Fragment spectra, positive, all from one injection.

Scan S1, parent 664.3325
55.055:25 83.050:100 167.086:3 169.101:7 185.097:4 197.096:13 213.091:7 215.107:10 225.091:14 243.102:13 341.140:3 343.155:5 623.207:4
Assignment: Ion C34H50NO12+, likely [M+NH4]+ of C34H46O12; structure open. Observed at 7.7 min.
Peaks:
55.055: C4H7+
83.050: C5H7O+
169.101: C13H13+
197.096: C14H13O+
213.091: C14H13O2+
215.107: C14H15O2+
225.091: C15H13O2+
243.102: C15H15O3+
343.155: C20H23O5+

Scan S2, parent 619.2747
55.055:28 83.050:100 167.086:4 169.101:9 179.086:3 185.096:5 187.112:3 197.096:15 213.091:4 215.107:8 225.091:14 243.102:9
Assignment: Composition C32H43O12+; not identified further. Likely class: Prenol lipids. Observed at 7.7 min.
Peaks:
55.055: C4H7+
83.050: C5H7O+
169.101: C13H13+
185.096: C13H13O+
197.096: C14H13O+
215.107: C14H15O2+
225.091: C15H13O2+
243.102: C15H15O3+

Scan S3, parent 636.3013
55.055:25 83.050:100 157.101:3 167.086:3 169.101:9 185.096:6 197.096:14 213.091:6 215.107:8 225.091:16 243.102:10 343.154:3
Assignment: Composition C32H46NO12+; not identified further. This ion alone may not settle the call. Observed at 7.7 min.
Peaks:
55.055: C4H7+
83.050: C5H7O+
169.101: C13H13+
185.096: C13H13O+
197.096: C14H13O+
213.091: C14H13O2+
215.107: C14H15O2+
225.091: C15H13O2+
243.102: C15H15O3+

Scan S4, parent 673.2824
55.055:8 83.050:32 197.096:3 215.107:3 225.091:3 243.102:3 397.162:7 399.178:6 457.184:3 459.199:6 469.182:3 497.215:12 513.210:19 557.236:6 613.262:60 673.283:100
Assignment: Ion C33H46NaO13+, likely [M+Na]+ of C33H46O13; structure open. Likely class: Prenol lipids. Observed at 7.8 min.
Peaks:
55.055: C4H7+
83.050: C5H7O+
197.096: C14H13O+
215.107: C14H15O2+
225.091: C15H13O2+
243.102: C15H15O3+
397.162: C21H26NaO6+
399.178: C21H28NaO6+
459.199: C23H32NaO8+
469.182: C24H30NaO8+
613.262: C31H42NaO11+ (loss of C2H4O2)
673.283: C33H46NaO13+ precursor

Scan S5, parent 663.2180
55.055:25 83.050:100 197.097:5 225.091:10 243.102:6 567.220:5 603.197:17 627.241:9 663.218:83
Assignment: Composition C32H41KNaO11+; not identified further. This ion alone may not settle the call. Observed at 7.8 min.
Peaks:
55.055: C4H7+
83.050: C5H7O+
197.097: C14H13O+
225.091: C15H13O2+
243.102: C15H15O3+
603.197: C30H37KNaO9+ (loss of C2H4O2)
663.218: C32H41KNaO11+ precursor

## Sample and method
Organism or sample type: Arnoglossum plantagineum
Instrument: Orbitrap Fusion
Sample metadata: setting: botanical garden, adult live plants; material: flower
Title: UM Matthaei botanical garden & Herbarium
